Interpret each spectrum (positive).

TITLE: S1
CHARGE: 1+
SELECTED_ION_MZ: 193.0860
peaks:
mz 79.0544 intensity 17 (C6H7+ loss of C5H6O3)
mz 91.0542 intensity 8 (C7H7+ loss of C4H6O3)
mz 103.0542 intensity 13 (C8H7+ loss of C3H6O3)
mz 105.0699 intensity 100 (C8H9+ loss of C3H4O3)
mz 107.0491 intensity 7 (C7H7O+ loss of C4H6O2)
mz 115.0542 intensity 5 (C9H7+ loss of C2H6O3)
mz 118.0412 intensity 11 (C8H6O+•)
mz 122.0725 intensity 4
mz 132.0569 intensity 4
mz 133.0647 intensity 80 (C9H9O+ loss of C2H4O2)
mz 135.0803 intensity 10 (C9H11O+ loss of C2H2O2)
mz 137.0597 intensity 30 (C8H9O2+ loss of C3H4O)
mz 148.0518 intensity 5
mz 150.0675 intensity 32 (C9H10O2+•)
mz 165.0910 intensity 67 (C10H13O2+ loss of CO)
mz 178.0624 intensity 6
mz 193.0858 intensity 53 (C11H13O3+ precursor)
//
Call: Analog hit: 1-acetyl-2,4-dimethoxybenzene | COc1ccc(C(C)=O)c(OC)c1 | [M+H-H2O]+ | delta +30.0106 | +CH2O. Ion formula C11H13O3+. Treat the relationship as a lead only. tR 6.0 min.

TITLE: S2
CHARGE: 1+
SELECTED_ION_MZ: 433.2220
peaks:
mz 154.0624 intensity 6
mz 166.0625 intensity 8
mz 169.0859 intensity 18 (C9H13O3+ (piece *c1cc(OC)c(OC)c(OC)c1))
mz 181.0858 intensity 100 (C10H13O3+)
mz 194.0936 intensity 5
mz 195.0651 intensity 30 (C10H11O4+)
mz 195.1015 intensity 17 (C11H15O3+)
mz 197.0809 intensity 7 (C10H13O4+)
mz 209.1171 intensity 26 (C12H17O3+)
mz 216.1145 intensity 34 (C14H16O2+•)
mz 232.1094 intensity 10 (C14H16O3+•)
mz 247.1328 intensity 40 (C15H19O3+ loss of C9H14O4)
mz 265.1433 intensity 34 (C15H21O4+ (piece *C1OC(c2cc(OC)c(OC)c(OC)c2)C(C)C1C))
//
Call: [M+H]+, C24H32O7, COc1cc(C2OC(c3cc(OC)c(OC)c(OC)c3)C(C)C2C)cc(OC)c1OC, 3,4-dimethyl-2,5-bis(3,4,5-trimethoxyphenyl)oxolane [level 2]. tR 6.0 min.

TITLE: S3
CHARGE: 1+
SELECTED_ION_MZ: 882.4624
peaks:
mz 169.0860 intensity 16 (C9H13O3+ (piece *c1cc(OC)c(OC)c(OC)c1))
mz 181.0859 intensity 57 (C10H13O3+)
mz 195.0652 intensity 13 (C10H11O4+)
mz 195.1015 intensity 16 (C11H15O3+)
mz 197.0808 intensity 12 (C10H13O4+)
mz 209.1173 intensity 14 (C12H17O3+)
mz 216.1146 intensity 36 (C14H16O2+•)
mz 232.1096 intensity 12 (C14H16O3+•)
mz 247.1329 intensity 100 (C15H19O3+)
mz 265.1435 intensity 42 (C15H21O4+ (piece *C1OC(c2cc(OC)c(OC)c(OC)c2)C(C)C1C))
//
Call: Level 2: 3,4-dimethyl-2,5-bis(3,4,5-trimethoxyphenyl)oxolane | C24H32O7 | [2M+NH4]+ | COc1cc(C2OC(c3cc(OC)c(OC)c(OC)c3)C(C)C2C)cc(OC)c1OC. tR 6.0 min.

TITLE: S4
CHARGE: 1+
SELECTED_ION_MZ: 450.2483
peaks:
mz 138.0674 intensity 4
mz 154.0624 intensity 8
mz 166.0624 intensity 8
mz 169.0859 intensity 33 (C9H13O3+ (piece *c1cc(OC)c(OC)c(OC)c1))
mz 173.0960 intensity 7 (C12H13O+)
mz 181.0859 intensity 100 (C10H13O3+)
mz 194.0936 intensity 6
mz 195.0651 intensity 22 (C10H11O4+)
mz 195.1015 intensity 27 (C11H15O3+)
mz 197.0808 intensity 17 (C10H13O4+)
mz 209.1172 intensity 23 (C12H17O3+)
mz 216.1145 intensity 61 (C14H16O2+•)
mz 217.1222 intensity 5 (C14H17O2+)
mz 225.1122 intensity 5 (C12H17O4+)
mz 232.1094 intensity 19 (C14H16O3+•)
mz 247.1329 intensity 91 (C15H19O3+)
mz 265.1434 intensity 35 (C15H21O4+ (piece *C1OC(c2cc(OC)c(OC)c(OC)c2)C(C)C1C))
//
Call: [M+NH4]+ of 3,4-dimethyl-2,5-bis(3,4,5-trimethoxyphenyl)oxolane (C24H32O7); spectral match. c1c(C2OC(c3cc(OC)c(OC)c(OC)c3)C(C)C2C)cc(OC)c(OC)c1OC. tR 6.0 min.

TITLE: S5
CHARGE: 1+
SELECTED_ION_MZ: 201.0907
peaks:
mz 105.0699 intensity 2 (C8H9+ loss of C5H4O2)
mz 130.0778 intensity 5 (C10H10+•)
mz 143.0855 intensity 4 (C11H11+ loss of C2H2O2)
mz 145.1012 intensity 9 (C11H13+ loss of C2O2)
mz 158.0726 intensity 15 (C11H10O+•)
mz 171.0804 intensity 4 (C12H11O+ loss of CH2O)
mz 173.0961 intensity 44 (C12H13O+ loss of CO)
mz 186.0675 intensity 3
mz 201.0909 intensity 100 (C13H13O2+ precursor)
//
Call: The ion is C13H13O2+. tR 6.0 min.

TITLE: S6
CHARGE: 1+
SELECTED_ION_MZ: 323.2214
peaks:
mz 67.0546 intensity 29 (C5H7+)
mz 69.0702 intensity 52 (C5H9+)
mz 81.0700 intensity 56 (C6H9+)
mz 83.0856 intensity 41 (C6H11+)
mz 85.0649 intensity 46 (C5H9O+)
mz 93.0700 intensity 30 (C7H9+)
mz 95.0855 intensity 57 (C7H11+)
mz 107.0855 intensity 40 (C8H11+)
mz 109.1010 intensity 37 (C8H13+)
mz 111.0440 intensity 31 (C6H7O2+)
mz 113.0597 intensity 34
mz 121.1011 intensity 30
mz 123.0439 intensity 100 (C7H7O2+)
mz 147.1169 intensity 34 (C11H15+ loss of C8H16O4)
mz 161.0958 intensity 32 (C11H13O+ loss of C8H18O3)
mz 273.1846 intensity 29
mz 291.1952 intensity 70
mz 323.2199 intensity 84 (C19H31O4+ precursor)
//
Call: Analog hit: FA 18:3;O | [M+H]+ | delta +27.9949 | +CO. Formula C19H30O4, [M+H]+. Treat the relationship as a lead only. tR 6.1 min.

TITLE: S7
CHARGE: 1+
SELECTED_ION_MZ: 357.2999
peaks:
mz 55.0547 intensity 23 (C4H7+)
mz 57.0703 intensity 26 (C4H9+)
mz 67.0546 intensity 35 (C5H7+)
mz 69.0702 intensity 52 (C5H9+)
mz 70.0654 intensity 100
mz 81.0700 intensity 66 (C6H9+)
mz 83.0857 intensity 51 (C6H11+)
mz 93.0699 intensity 34 (C7H9+)
mz 95.0855 intensity 73 (C7H11+)
mz 97.1012 intensity 38 (C7H13+)
mz 107.0854 intensity 39 (C8H11+)
mz 109.1012 intensity 42 (C8H13+)
mz 121.1011 intensity 92
mz 135.1167 intensity 65
mz 149.1325 intensity 29 (C11H17+)
mz 247.2421 intensity 52 (C18H31+ loss of C3H10O4)
mz 265.2521 intensity 45 (C18H33O+ loss of C3H8O3)
mz 339.2898 intensity 30 (C21H39O3+ loss of H2O)
//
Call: Level 4: C21H40O4 | [M+H]+. tR 6.2 min.

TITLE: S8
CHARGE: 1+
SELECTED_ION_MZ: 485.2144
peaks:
mz 195.0651 intensity 100 (C10H11O4+)
mz 431.2045 intensity 5 (C22H32NaO7+ loss of C3H2O)
mz 441.2986 intensity 13
mz 453.1884 intensity 40 (C24H30NaO7+ loss of CH4O)
mz 455.2039 intensity 23 (C24H32NaO7+ loss of CH2O)
mz 485.2158 intensity 44 (C25H34NaO8+ precursor)
//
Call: The ion is C25H34NaO8+. tR 6.4 min.

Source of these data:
Source given for the study: environmental samples
Instrument: Q Exactive
Preparation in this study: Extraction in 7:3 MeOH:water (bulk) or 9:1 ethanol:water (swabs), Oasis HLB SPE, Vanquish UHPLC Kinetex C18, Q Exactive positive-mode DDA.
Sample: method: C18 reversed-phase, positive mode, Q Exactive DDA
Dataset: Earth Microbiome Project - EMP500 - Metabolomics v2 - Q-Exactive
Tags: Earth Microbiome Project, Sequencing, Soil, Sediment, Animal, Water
